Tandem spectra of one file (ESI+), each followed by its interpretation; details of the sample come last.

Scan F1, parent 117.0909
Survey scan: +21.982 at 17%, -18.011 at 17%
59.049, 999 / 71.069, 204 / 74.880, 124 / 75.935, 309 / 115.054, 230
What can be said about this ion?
Composition C6H13O2+; not identified further. RT = 12.7 min Collision energy 40.
Annotated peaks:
59.049: C3H7O+ loss of C3H6O

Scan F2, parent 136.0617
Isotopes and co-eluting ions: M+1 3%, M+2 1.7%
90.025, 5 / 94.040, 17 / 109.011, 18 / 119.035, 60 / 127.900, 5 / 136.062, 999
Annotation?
Composition C5H6N5+; not identified further. RT = 12.7 min Collision energy 40.
Annotated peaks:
136.062: precursor
119.035: C5H3N4+ loss of NH3
94.040: C4H4N3+ loss of CH2N2

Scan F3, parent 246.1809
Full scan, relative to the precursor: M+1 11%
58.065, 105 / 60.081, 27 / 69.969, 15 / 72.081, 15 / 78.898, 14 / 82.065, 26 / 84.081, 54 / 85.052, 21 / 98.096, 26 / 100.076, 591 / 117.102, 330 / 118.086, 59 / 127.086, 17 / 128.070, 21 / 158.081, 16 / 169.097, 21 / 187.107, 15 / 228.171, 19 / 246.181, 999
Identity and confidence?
C11H24N3O3+; most likely C11H24N3O3 as [M]+. No structure assigned. Class: Carboxylic acids and derivatives. RT = 12.7 min Collision energy 40.
Possible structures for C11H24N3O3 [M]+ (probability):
C[N+](C)(C)CC(=O)NCCCCC(N)C(=O)O (0.22)
C[N+](C)(C)CC(=O)NC(CCCCN)C(=O)O (in silico) (0.12)
something else (0.66)
Annotated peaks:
246.181: precursor
118.086: C5H12NO2+ loss of C6H12N2O
117.102: C5H13N2O+ loss of C6H11NO2
100.076: C5H10NO+ loss of C6H14N2O2
98.096: C6H12N+ loss of C5H12N2O3
84.081: C5H10N+ loss of C6H14N2O3
82.065: C5H8N+ loss of C6H16N2O3
60.081: C3H10N+ loss of C8H14N2O3
58.065: C3H8N+ loss of C8H16N2O3

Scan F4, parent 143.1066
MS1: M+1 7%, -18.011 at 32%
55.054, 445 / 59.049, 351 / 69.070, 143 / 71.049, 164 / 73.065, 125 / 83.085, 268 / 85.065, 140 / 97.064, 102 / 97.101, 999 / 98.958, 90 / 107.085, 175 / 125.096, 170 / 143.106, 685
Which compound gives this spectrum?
C8H15O2+; most likely C8H14O2 as [M+H]+. No structure assigned. RT = 12.7 min Collision energy 40.
Annotated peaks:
143.106: precursor
125.096: C8H13O+ loss of H2O
107.085: C8H11+ loss of 2 H2O
97.101: C7H13+ loss of CH2O2
97.064: C6H9O+ loss of C2H6O
85.065: C5H9O+ loss of C3H6O
83.085: C6H11+ loss of C2H4O2
73.065: C4H9O+ loss of C4H6O
71.049: C4H7O+ loss of C4H8O
69.070: C5H9+ loss of C3H6O2
59.049: C3H7O+ loss of C5H8O
55.054: C4H7+ loss of C4H8O2

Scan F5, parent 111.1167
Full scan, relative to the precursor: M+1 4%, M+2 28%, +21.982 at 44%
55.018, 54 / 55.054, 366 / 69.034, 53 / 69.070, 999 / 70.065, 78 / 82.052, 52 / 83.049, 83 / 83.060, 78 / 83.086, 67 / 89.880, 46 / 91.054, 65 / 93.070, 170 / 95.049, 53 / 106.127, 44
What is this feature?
Composition C8H15+; not identified further. RT = 12.8 min Collision energy 40.
Annotated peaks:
83.086: C6H11+ loss of C2H4
69.070: C5H9+ loss of C3H6
55.054: C4H7+ loss of C4H8

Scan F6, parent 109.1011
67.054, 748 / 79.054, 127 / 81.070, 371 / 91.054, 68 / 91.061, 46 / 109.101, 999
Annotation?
Composition C8H13+; not identified further. RT = 12.8 min Collision energy 40.
Annotated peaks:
109.101: precursor
81.070: C6H9+ loss of C2H4
79.054: C6H7+ loss of C2H6
67.054: C5H7+ loss of C3H6

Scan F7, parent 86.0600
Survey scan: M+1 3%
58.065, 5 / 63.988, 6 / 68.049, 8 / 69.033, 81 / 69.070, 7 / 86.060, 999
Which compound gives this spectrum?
Composition C4H8NO+; not identified further. RT = 12.8 min Collision energy 40.
Annotated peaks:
86.060: precursor
69.033: C4H5O+ loss of NH3
68.049: C4H6N+ loss of H2O
58.065: C3H8N+ loss of CO

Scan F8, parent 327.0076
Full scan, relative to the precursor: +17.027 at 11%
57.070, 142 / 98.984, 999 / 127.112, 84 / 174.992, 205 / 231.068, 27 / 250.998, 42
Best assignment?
Composition C9H19Cl3O4P+; not identified further. RT = 12.8 min Collision energy 40.
Possible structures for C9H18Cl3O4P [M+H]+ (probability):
Tris(1-chloro-2-propyl)phosphate, CC(CCl)OP(=O)(OC(C)CCl)OC(C)CCl (0.28)
bis(1-chloropropan-2-yl) 2-chloropropyl phosphate, CC(Cl)COP(=O)(OC(C)CCl)OC(C)CCl (0.05)
Tris(2-chloropropyl) phosphate, CC(Cl)COP(=O)(OCC(C)Cl)OCC(C)Cl (0.04)
something else (0.63)
Annotated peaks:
127.112: C8H15O+ loss of CH4Cl3O3P
57.070: C4H9+

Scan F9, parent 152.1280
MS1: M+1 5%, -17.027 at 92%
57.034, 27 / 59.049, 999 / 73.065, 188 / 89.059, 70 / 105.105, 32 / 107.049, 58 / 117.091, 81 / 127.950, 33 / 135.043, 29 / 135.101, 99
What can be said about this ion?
C6H18NO3+; most likely C6H14O3 as [M+NH4]+. No structure assigned. RT = 12.8 min Collision energy 40.
Annotated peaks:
135.101: C6H15O3+ loss of NH3
117.091: C6H13O2+ loss of H2O + NH3
89.059: C4H9O2+ loss of C2H9NO
73.065: C4H9O+ loss of C2H9NO2
59.049: C3H7O+ loss of C3H11NO2

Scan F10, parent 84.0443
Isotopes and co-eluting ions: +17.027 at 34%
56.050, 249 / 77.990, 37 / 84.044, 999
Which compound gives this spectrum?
C4H6NO+; most likely C4H5NO as [M+H]+. No structure assigned. RT = 12.8 min Collision energy 40.
Annotated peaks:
84.044: precursor
56.050: C3H6N+ loss of CO

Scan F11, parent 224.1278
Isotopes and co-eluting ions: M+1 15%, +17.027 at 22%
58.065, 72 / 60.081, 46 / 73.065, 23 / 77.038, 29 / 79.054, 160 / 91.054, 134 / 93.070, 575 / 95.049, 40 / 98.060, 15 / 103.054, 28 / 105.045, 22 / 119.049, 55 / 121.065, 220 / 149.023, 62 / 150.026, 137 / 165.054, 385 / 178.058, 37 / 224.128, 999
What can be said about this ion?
Composition C12H18NO3+; not identified further. RT = 12.8 min Collision energy 40.
Possible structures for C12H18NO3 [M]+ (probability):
tyrosine betaine, C[N+](C)(C)C(Cc1ccc(O)cc1)C(=O)O (0.10)
C[N+](C)(C)CC(OC(=O)O)c1ccccc1 (in silico) (0.05)
something else (0.85)
Annotated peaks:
224.128: precursor
165.054: C9H9O3+ loss of C3H9N
121.065: C8H9O+ loss of C4H9NO2
119.049: C8H7O+ loss of C4H11NO2
103.054: C8H7+ loss of C4H11NO3
95.049: C6H7O+ loss of C6H11NO2
93.070: C7H9+ loss of C5H9NO3
91.054: C7H7+ loss of C5H11NO3
79.054: C6H7+ loss of C6H11NO3
77.038: C6H5+ loss of C6H13NO3
73.065: C4H9O+ loss of C8H9NO2
60.081: C3H10N+ loss of C9H8O3
58.065: C3H8N+ loss of C9H10O3

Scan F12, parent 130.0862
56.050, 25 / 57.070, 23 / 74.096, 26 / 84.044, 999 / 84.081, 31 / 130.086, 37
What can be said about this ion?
C6H12NO2+; most likely C6H11NO2 as [M+H]+. No structure assigned. RT = 12.8 min Collision energy 40.
Possible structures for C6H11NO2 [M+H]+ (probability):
Pipecolic acid, O=C(O)C1CCCCN1 (0.32)
something else (0.68)
Annotated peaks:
130.086: precursor
84.044: C4H6NO+ loss of C2H6O

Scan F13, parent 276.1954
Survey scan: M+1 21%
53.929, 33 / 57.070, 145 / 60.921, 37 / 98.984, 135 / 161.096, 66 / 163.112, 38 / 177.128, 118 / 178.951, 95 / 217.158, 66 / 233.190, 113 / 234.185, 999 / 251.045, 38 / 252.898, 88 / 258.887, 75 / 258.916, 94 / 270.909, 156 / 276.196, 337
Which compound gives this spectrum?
Composition C17H26NO2+; not identified further. RT = 12.9 min Collision energy 40.
Annotated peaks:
276.196: precursor
234.185: C15H24NO+ loss of C2H2O
233.190: C16H25O+ loss of HNCO
217.158: C15H21O+ loss of C2H5NO
177.128: C12H17O+ loss of C5H9NO
161.096: C11H13O+ loss of C6H13NO
57.070: C4H9+

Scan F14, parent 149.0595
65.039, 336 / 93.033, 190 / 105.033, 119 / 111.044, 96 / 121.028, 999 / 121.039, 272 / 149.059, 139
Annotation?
Composition C9H9O2+; not identified further. RT = 12.9 min Collision energy 40.
Possible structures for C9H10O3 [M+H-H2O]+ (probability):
Ethyl salicylate, CCOC(=O)c1ccccc1O (0.20)
2-Ethoxybenzoic acid, CCOc1ccccc1C(=O)O (0.03)
something else (0.77)
Annotated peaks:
149.059: precursor
121.028: C7H5O2+ loss of C2H4
111.044: C6H7O2+ loss of C3H2
105.033: C7H5O+ loss of C2H4O
93.033: C6H5O+ loss of C3H4O
65.039: C5H5+ loss of C4H4O2

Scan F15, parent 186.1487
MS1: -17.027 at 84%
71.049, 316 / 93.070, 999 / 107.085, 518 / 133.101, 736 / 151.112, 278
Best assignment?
Composition C10H20NO2+; not identified further. RT = 12.9 min Collision energy 40.
Annotated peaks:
151.112: C10H15O+ loss of H2O + NH3
133.101: C10H13+ loss of 2 H2O + NH3
107.085: C8H11+ loss of C2H9NO2
93.070: C7H9+ loss of C3H11NO2
71.049: C4H7O+ loss of C6H13NO

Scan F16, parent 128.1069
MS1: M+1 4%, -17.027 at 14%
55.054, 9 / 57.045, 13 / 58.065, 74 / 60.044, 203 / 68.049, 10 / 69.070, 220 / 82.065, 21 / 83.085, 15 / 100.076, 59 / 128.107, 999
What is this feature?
Composition C7H14NO+; not identified further. RT = 12.9 min Collision energy 40.
Annotated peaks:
128.107: precursor
100.076: C5H10NO+ loss of C2H4
83.085: C6H11+ loss of CH3NO
82.065: C5H8N+ loss of C2H6O
69.070: C5H9+ loss of C2H5NO
68.049: C4H6N+ loss of C3H8O
60.044: C2H6NO+ loss of C5H8
58.065: C3H8N+ loss of C4H6O
55.054: C4H7+ loss of C3H7NO

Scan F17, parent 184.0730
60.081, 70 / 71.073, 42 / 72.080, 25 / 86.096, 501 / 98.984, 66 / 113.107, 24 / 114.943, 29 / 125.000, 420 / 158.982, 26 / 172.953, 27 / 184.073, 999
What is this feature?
Composition C5H15NO4P+; not identified further. RT = 12.9 min Collision energy 40.
Annotated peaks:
184.073: precursor
125.000: C2H6O4P+ loss of C3H9N
98.984: H4O4P+ loss of C5H11N
86.096: C5H12N+ loss of H3PO4
72.080: C4H10N+ loss of CH5O4P
60.081: C3H10N+ loss of C2H5O4P

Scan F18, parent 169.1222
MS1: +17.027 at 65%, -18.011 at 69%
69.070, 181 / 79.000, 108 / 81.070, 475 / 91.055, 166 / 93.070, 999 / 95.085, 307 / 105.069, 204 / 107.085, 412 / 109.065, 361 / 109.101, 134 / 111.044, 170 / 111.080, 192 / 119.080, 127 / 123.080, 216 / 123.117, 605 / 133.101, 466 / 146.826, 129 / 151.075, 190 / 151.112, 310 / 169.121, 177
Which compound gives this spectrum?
C10H17O2+; most likely C10H16O2 as [M+H]+. No structure assigned. RT = 12.9 min Collision energy 40.
Annotated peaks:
169.121: precursor
151.112: C10H15O+ loss of H2O
133.101: C10H13+ loss of 2 H2O
123.117: C9H15+ loss of CH2O2
123.080: C8H11O+ loss of C2H6O
111.080: C7H11O+ loss of C3H6O
111.044: C6H7O2+ loss of C4H10
109.101: C8H13+ loss of C2H4O2
109.065: C7H9O+ loss of C3H8O
107.085: C8H11+ loss of C2H6O2
105.069: C8H9+ loss of C2H8O2
95.085: C7H11+ loss of C3H6O2
93.070: C7H9+ loss of C3H8O2
91.055: C7H7+ loss of C3H10O2
81.070: C6H9+ loss of C4H8O2
69.070: C5H9+ loss of C5H8O2

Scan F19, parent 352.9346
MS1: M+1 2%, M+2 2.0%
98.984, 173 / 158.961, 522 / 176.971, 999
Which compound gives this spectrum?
No annotation. RT = 12.9 min Collision energy 40.

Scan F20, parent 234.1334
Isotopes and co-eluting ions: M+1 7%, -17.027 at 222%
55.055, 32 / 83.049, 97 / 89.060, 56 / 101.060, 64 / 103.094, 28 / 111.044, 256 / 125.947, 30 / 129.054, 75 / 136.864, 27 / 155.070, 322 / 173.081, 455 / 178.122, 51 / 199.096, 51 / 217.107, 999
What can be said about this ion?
Composition C10H20NO5+; not identified further. RT = 12.9 min Collision energy 40.
Annotated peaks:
217.107: C10H17O5+ loss of NH3
199.096: C10H15O4+ loss of H2O + NH3
173.081: C8H13O4+ loss of C2H7NO
155.070: C8H11O3+ loss of C2H9NO2
129.054: C6H9O3+ loss of C4H11NO2
111.044: C6H7O2+ loss of C4H13NO3
101.060: C5H9O2+ loss of C5H11NO3
89.060: C4H9O2+ loss of C6H11NO3
83.049: C5H7O+ loss of C5H13NO4

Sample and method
MS platform: Thermo Q Exactive HF-X Orbitrap
Sample: run type: pooled QC; method: data-dependent MS/MS, positive mode; material: Brain; chromatography: HILIC; SeQuant ZIC- pHILIC (150 x 2.1mm,5um)
Study: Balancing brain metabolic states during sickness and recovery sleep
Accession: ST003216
